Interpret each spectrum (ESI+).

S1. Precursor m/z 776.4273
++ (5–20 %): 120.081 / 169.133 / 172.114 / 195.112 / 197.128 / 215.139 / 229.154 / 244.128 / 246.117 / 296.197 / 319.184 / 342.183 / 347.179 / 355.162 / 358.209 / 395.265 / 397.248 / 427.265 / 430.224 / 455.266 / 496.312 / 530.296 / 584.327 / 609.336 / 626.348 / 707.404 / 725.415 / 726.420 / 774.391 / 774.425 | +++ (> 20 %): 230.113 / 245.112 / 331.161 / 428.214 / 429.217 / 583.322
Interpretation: No annotation. tR 309 s.

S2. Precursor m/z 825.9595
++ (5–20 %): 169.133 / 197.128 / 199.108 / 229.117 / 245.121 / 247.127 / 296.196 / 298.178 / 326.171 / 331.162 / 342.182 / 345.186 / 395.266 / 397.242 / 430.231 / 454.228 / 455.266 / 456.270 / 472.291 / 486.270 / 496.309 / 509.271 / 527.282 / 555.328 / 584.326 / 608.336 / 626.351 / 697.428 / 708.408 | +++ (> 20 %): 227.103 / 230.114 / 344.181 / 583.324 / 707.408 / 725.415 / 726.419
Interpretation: No confident match or formula. tR 321 s.

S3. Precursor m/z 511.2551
++ (5–20 %): 130.063 / 228.119 / 229.154 [C11H21N2O3+] / 256.116 / 283.106 [C16H15N2O3+] | +++ (> 20 %): 227.117 [C14H15N2O+] / 255.112 [C15H15N2O2+]
Interpretation: C27H35N4O6+; most likely C27H34N4O6 as [M+H]+. No structure assigned. tR 326 s.

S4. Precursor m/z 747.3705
+ (≤ 5 %): 604.312 | ++ (5–20 %): 116.069 / 234.131 / 262.126 / 279.133 / 372.191 / 377.188 / 469.244 | +++ (> 20 %): 233.128 [C13H17N2O2+] / 261.122 [C14H17N2O3+] / 376.186
Interpretation: C39H51N6O9+; most likely C39H50N6O9 as [M+H]+. No structure assigned. Class: Polypeptides. tR 319 s.

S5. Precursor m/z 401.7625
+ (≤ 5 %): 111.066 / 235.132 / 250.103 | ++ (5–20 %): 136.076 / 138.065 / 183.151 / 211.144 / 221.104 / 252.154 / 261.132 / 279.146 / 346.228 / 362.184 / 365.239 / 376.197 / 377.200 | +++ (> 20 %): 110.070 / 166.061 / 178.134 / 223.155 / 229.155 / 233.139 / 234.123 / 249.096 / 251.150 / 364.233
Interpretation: Not annotated. tR 302 s.

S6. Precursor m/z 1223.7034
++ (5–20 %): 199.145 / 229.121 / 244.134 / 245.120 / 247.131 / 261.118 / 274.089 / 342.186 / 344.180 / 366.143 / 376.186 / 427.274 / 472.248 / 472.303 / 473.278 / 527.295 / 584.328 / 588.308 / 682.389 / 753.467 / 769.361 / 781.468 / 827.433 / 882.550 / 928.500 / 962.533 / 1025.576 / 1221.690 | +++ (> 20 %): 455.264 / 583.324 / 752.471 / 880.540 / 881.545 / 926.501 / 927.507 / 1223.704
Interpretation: Unknown. tR 320 s.

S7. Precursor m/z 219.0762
+ (≤ 5 %): 118.058 / 129.048 / 156.071 | ++ (5–20 %): 104.048 [C7H6N+] / 106.062 / 118.071 / 131.067 / 146.057 / 155.058 [C10H7N2+] / 156.039 / 157.076 [C10H9N2+] / 158.059 [C10H8NO+] / 173.069 [C10H9N2O+] / 174.051 | +++ (> 20 %): 128.047 / 130.065 [C9H8N+] / 132.043 [C8H6NO+]
Interpretation: The ion is C11H11N2O3+. tR 291 s.

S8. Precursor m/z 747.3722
+ (≤ 5 %): 470.249 / 632.305 [C34H42N5O7+] | ++ (5–20 %): 116.069 [C5H10NO2+] / 234.131 / 262.128 / 279.132 / 372.191 / 377.189 / 469.242 / 604.314 | +++ (> 20 %): 233.129 [C13H17N2O2+] / 261.123 [C14H17N2O3+] / 376.187
Interpretation: C39H51N6O9+; most likely C39H50N6O9 as [M+H]+. No structure assigned. Class: Polypeptides. tR 320 s.

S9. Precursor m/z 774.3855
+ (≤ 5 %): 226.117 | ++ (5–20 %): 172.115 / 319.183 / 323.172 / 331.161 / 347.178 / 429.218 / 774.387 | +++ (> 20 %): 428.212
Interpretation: No confident match or formula. tR 314 s.

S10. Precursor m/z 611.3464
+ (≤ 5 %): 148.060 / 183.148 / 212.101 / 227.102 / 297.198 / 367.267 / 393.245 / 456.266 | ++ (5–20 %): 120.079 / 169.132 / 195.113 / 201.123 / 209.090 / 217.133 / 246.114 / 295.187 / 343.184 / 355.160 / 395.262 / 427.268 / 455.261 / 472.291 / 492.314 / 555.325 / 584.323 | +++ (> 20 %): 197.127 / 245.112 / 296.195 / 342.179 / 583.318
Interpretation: Unassigned. tR 308 s.

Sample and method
Source: Staphylococcus aureus
Mass spectrometer: impact
Time: 5.25 h
Strain: D592
Method: positive polarity, MS2
Medium: CA-MHB
Dataset: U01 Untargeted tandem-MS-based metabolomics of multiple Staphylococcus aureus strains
